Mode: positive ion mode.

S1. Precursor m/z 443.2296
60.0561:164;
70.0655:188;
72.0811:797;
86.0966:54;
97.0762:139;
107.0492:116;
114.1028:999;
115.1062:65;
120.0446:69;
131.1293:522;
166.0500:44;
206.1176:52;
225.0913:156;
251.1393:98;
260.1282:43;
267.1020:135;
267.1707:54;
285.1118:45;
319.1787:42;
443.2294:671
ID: C23H31N4O5+; most likely C23H30N4O5 as [M+H]+. No structure assigned. Observed at 2.7 min.
Assigned peaks: 443.2294 C23H31N4O5+ precursor; 285.1118 C17H17O4+; 267.1707 C14H23N2O3+; 267.1020 C17H15O3+; 260.1282 C15H18NO3+; 251.1393 C13H19N2O3+; 225.0913 C15H13O2+; 206.1176 C12H16NO2+; 166.0500 C8H8NO3+; 131.1293 C5H15N4+; 120.0446 C7H6NO+; 114.1028 C5H12N3+; 107.0492 C7H7O+; 97.0762 C5H9N2+; 86.0966 C5H12N+; 72.0811 C4H10N+; 70.0655 C4H8N+

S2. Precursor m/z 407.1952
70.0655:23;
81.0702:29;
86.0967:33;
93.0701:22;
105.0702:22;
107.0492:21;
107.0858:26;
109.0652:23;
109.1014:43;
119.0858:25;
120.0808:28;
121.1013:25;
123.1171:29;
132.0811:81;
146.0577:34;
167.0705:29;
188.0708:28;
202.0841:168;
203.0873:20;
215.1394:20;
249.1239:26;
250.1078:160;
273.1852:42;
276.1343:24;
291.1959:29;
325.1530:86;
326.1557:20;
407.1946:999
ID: C22H28N2NaO4+; most likely C22H28N2O4 as [M+Na]+. No structure assigned. Another ion of the same compound would help confirm this. Observed at 2.8 min.
Assigned peaks: 407.1946 C22H28N2NaO4+ precursor; 325.1530 C17H22N2NaO3+ (C5H6O lost); 291.1959 C18H27O3+; 276.1343 C14H21NaO4+•; 273.1852 C18H25O2+; 250.1078 C13H16NO4+; 249.1239 C13H17N2O3+; 215.1394 C10H19N2O3+; 202.0841 C10H13NNaO2+; 188.0708 C11H10NO2+; 167.0705 C9H11O3+; 146.0577 C7H9NNaO+; 132.0811 C9H10N+; 123.1171 C9H15+; 121.1013 C9H13+; 120.0808 C8H10N+; 119.0858 C9H11+; 109.1014 C8H13+; 109.0652 C7H9O+; 107.0858 C8H11+; 107.0492 C7H7O+; 105.0702 C8H9+; 93.0701 C7H9+; 86.0967 C5H12N+; 81.0702 C6H9+; 70.0655 C4H8N+

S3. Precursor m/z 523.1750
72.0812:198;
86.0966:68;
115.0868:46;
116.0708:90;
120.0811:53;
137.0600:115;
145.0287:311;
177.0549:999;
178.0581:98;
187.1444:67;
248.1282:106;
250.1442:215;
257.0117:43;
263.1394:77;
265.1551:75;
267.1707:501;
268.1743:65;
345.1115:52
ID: C24H31N2O9S+; most likely C24H30N2O9S as [M+H]+. No structure assigned. Observed at 2.8 min.
Chance of each structure for C24H30N2O9S [M+H]+: COc1cc(CCC(=O)NCCCCNC(=O)C=Cc2ccc(OS(=O)(=O)O)c(OC)c2)ccc1O (in silico) 0.18; none of these 0.82
Assigned peaks: 345.1115 C14H21N2O6S+; 267.1707 C14H23N2O3+; 265.1551 C14H21N2O3+; 263.1394 C14H19N2O3+; 257.0117 C10H9O6S+; 250.1442 C14H20NO3+; 248.1282 C14H18NO3+; 187.1444 C9H19N2O2+; 177.0549 C10H9O3+; 145.0287 C9H5O2+; 137.0600 C8H9O2+; 120.0811 C8H10N+; 116.0708 C5H10NO2+; 115.0868 C5H11N2O+; 86.0966 C5H12N+; 72.0812 C4H10N+

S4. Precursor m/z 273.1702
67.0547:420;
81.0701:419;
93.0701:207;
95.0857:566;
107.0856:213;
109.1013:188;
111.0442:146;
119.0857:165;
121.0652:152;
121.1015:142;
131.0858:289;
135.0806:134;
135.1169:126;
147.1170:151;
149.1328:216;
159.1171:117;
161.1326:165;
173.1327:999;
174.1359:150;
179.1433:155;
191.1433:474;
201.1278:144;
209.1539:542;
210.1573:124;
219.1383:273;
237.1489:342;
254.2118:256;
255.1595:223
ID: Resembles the [M+H]+ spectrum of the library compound (O=C(O)CCCCCCCCCCC(=O)CCCCC(=O)O, m/z 315.2166); the precursor differs by -C3H6. Ion C14H25O5+, neutral C14H24O5. The scaffold is a hypothesis. Observed at 2.9 min.
Assigned peaks: 255.1595 C14H23O4+ (H2O lost); 237.1489 C14H21O3+ (2 H2O lost); 219.1383 C14H19O2+ (3 H2O lost); 209.1539 C13H21O2+ (CH2O2 + H2O lost); 201.1278 C14H17O+ (H8O4 lost); 191.1433 C13H19O+ (CH6O4 lost); 173.1327 C13H17+; 159.1171 C12H15+; 149.1328 C11H17+; 147.1170 C11H15+; 135.1169 C10H15+; 135.0806 C9H11O+; 131.0858 C10H11+; 121.1015 C9H13+; 121.0652 C8H9O+; 119.0857 C9H11+; 109.1013 C8H13+; 107.0856 C8H11+; 95.0857 C7H11+; 93.0701 C7H9+; 81.0701 C6H9+; 67.0547 C5H7+

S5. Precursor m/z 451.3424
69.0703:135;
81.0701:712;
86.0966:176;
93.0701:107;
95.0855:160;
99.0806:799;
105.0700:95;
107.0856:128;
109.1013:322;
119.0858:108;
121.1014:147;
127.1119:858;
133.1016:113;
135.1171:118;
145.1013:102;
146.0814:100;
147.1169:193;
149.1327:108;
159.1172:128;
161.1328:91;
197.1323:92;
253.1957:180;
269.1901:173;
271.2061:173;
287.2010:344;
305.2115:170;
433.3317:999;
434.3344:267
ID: Level 4: C27H47O5+. Observed at 2.8 min.
Assigned peaks: 433.3317 C27H45O4+ (H2O lost); 305.2115 C19H29O3+; 197.1323 C15H17+; 161.1328 C12H17+; 159.1172 C12H15+; 149.1327 C11H17+; 147.1169 C11H15+; 145.1013 C11H13+; 135.1171 C10H15+; 133.1016 C10H13+; 127.1119 C8H15O+; 121.1014 C9H13+; 119.0858 C9H11+; 109.1013 C8H13+; 107.0856 C8H11+; 105.0700 C8H9+; 99.0806 C6H11O+; 95.0855 C7H11+; 93.0701 C7H9+; 81.0701 C6H9+; 69.0703 C5H9+

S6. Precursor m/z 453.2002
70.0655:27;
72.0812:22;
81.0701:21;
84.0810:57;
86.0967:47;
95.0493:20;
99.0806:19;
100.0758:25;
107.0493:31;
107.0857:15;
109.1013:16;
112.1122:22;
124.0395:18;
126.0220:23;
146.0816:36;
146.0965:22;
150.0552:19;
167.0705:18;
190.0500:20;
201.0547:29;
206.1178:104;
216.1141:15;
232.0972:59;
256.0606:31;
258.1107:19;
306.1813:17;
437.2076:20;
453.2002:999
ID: C23H30N2NaO6+; most likely C23H30N2O6 as [M+Na]+. No structure assigned. Class: Phenols. Another ion of the same compound would help confirm this. Observed at 2.7 min.
Assigned peaks: 453.2002 C23H30N2NaO6+ precursor; 258.1107 C13H17NNaO3+; 256.0606 C14H10NO4+; 232.0972 C13H14NO3+; 216.1141 C14H16O2+•; 206.1178 C12H16NO2+; 201.0547 C12H9O3+; 190.0500 C10H8NO3+; 167.0705 C9H11O3+; 150.0552 C8H8NO2+; 146.0965 C10H12N+; 146.0816 C6H12NO3+; 124.0395 C6H6NO2+; 112.1122 C7H14N+; 109.1013 C8H13+; 107.0857 C8H11+; 107.0493 C7H7O+; 100.0758 C5H10NO+; 99.0806 C6H11O+; 95.0493 C6H7O+; 86.0967 C5H12N+; 84.0810 C5H10N+; 81.0701 C6H9+; 72.0812 C4H10N+; 70.0655 C4H8N+

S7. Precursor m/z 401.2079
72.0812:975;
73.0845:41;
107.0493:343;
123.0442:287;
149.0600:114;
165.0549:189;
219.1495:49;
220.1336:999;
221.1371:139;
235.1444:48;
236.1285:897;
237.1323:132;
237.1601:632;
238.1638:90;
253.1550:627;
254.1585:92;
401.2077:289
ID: C22H29N2O5+; most likely C22H28N2O5 as [M+H]+. No structure assigned. Observed at 2.7 min.
Chance of each structure for C22H28N2O5 [M+H]+: O=C(CCc1ccc(O)cc1)NCCCCNC(=O)CCc1ccc(O)c(O)c1 (in silico) 0.21; none of these 0.79
Assigned peaks: 401.2077 C22H29N2O5+ precursor; 253.1550 C13H21N2O3+; 237.1601 C13H21N2O2+; 236.1285 C13H18NO3+; 235.1444 C13H19N2O2+; 220.1336 C13H18NO2+; 219.1495 C13H19N2O+; 165.0549 C9H9O3+; 149.0600 C9H9O2+; 123.0442 C7H7O2+; 107.0493 C7H7O+; 72.0812 C4H10N+

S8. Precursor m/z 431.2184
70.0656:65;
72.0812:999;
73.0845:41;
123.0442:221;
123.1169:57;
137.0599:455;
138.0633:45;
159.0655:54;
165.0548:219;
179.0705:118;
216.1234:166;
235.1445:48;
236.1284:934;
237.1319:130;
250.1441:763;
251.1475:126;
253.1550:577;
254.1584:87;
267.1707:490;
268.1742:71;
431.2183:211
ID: C23H31N2O6+; most likely C23H30N2O6 as [M+H]+. No structure assigned. Observed at 2.7 min.
Chance of each structure for C23H30N2O6 [M+H]+: COc1cc(CCC(=O)NCCCCNC(=O)CCc2ccc(O)c(O)c2)ccc1O (in silico) 0.20; COc1ccc(CCC(=O)NCCCCNC(=O)CCc2ccc(O)c(O)c2)cc1O (in silico) 0.03; none of these 0.77
Assigned peaks: 431.2183 C23H31N2O6+ precursor; 267.1707 C14H23N2O3+; 253.1550 C13H21N2O3+; 250.1441 C14H20NO3+; 236.1284 C13H18NO3+; 235.1445 C13H19N2O2+; 216.1234 C10H18NO4+; 179.0705 C10H11O3+; 165.0548 C9H9O3+; 159.0655 C7H11O4+; 137.0599 C8H9O2+; 123.1169 C9H15+; 123.0442 C7H7O2+; 72.0812 C4H10N+; 70.0656 C4H8N+

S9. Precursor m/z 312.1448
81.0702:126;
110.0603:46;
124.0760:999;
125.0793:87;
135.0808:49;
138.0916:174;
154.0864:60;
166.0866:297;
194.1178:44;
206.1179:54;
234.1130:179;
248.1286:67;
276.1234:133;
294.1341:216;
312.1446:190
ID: Composition C15H22NO6+; not identified further. Observed at 2.8 min.
Assigned peaks: 312.1446 C15H22NO6+ precursor; 294.1341 C15H20NO5+ (H2O lost); 276.1234 C15H18NO4+ (2 H2O lost); 248.1286 C14H18NO3+ (CH2O2 + H2O lost); 234.1130 C13H16NO3+ (C2H6O3 lost); 206.1179 C12H16NO2+; 194.1178 C11H16NO2+; 166.0866 C9H12NO2+; 154.0864 C8H12NO2+; 138.0916 C8H12NO+; 135.0808 C9H11O+; 124.0760 C7H10NO+; 110.0603 C6H8NO+; 81.0702 C6H9+

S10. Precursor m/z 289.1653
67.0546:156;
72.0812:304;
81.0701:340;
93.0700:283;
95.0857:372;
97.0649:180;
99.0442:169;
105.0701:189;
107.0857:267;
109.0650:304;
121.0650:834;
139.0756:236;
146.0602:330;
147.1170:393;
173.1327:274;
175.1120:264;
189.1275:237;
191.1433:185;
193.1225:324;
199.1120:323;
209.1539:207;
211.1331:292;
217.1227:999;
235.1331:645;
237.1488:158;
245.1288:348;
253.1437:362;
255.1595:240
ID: C14H25O6+; most likely C14H24O6 as [M+H]+. No structure assigned. Observed at 2.9 min.
Chance of each structure for C14H24O6 [M+H]+: 3,10-dihydroxy-4,9-dimethyldodec-6-enedioic acid, CC(CC=CCC(C)C(O)CC(=O)O)C(O)CC(=O)O 0.30; none of these 0.70
Assigned peaks: 253.1437 C14H21O4+ (2 H2O lost); 235.1331 C14H19O3+ (3 H2O lost); 217.1227 C14H17O2+ (H8O4 lost); 211.1331 C12H19O3+ (C2H6O3 lost); 209.1539 C13H21O2+ (CH4O4 lost); 199.1120 C14H15O+ (H10O5 lost); 193.1225 C12H17O2+ (C2H8O4 lost); 191.1433 C13H19O+ (CH6O5 lost); 189.1275 C13H17O+; 175.1120 C12H15O+; 173.1327 C13H17+; 147.1170 C11H15+; 139.0756 C8H11O2+; 121.0650 C8H9O+; 109.0650 C7H9O+; 107.0857 C8H11+; 105.0701 C8H9+; 99.0442 C5H7O2+; 97.0649 C6H9O+; 95.0857 C7H11+; 93.0700 C7H9+; 81.0701 C6H9+; 67.0546 C5H7+

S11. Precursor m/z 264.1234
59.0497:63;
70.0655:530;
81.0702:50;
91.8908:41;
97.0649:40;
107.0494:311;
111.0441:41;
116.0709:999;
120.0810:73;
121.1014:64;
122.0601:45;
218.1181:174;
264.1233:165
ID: Composition C14H18NO4+; not identified further. Observed at 2.6 min.
Assigned peaks: 264.1233 C14H18NO4+ precursor; 218.1181 C13H16NO2+ (CH2O2 lost); 122.0601 C7H8NO+; 121.1014 C9H13+; 120.0810 C8H10N+; 116.0709 C5H10NO2+; 111.0441 C6H7O2+; 107.0494 C7H7O+; 97.0649 C6H9O+; 81.0702 C6H9+; 70.0655 C4H8N+; 59.0497 C3H7O+

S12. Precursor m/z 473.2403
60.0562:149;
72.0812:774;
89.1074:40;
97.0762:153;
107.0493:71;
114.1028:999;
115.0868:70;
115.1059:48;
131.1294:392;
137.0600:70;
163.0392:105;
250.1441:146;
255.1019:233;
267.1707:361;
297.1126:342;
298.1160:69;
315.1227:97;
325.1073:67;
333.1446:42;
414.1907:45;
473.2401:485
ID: C24H33N4O6+; most likely C24H32N4O6 as [M+H]+. No structure assigned. Observed at 2.7 min.
Assigned peaks: 473.2401 C24H33N4O6+ precursor; 333.1446 C17H21N2O5+; 325.1073 C19H17O5+; 315.1227 C18H19O5+; 297.1126 C18H17O4+; 267.1707 C14H23N2O3+; 255.1019 C16H15O3+; 250.1441 C14H20NO3+; 163.0392 C9H7O3+; 137.0600 C8H9O2+; 131.1294 C5H15N4+; 115.0868 C5H11N2O+; 114.1028 C5H12N3+; 107.0493 C7H7O+; 97.0762 C5H9N2+; 89.1074 C4H13N2+; 72.0812 C4H10N+

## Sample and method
Sample origin: Mus musculus
Acquired on: Q Exactive
Preparation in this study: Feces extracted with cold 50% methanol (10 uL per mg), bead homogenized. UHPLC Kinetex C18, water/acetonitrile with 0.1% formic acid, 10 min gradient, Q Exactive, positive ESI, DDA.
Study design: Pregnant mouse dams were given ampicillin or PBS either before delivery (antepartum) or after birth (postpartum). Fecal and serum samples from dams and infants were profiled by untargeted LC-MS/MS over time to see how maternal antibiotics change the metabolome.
Material: feces
Method: C18 positive mode DDA Q Exactive
Dataset: Maternal Infant Mouse Antibiotics
Repository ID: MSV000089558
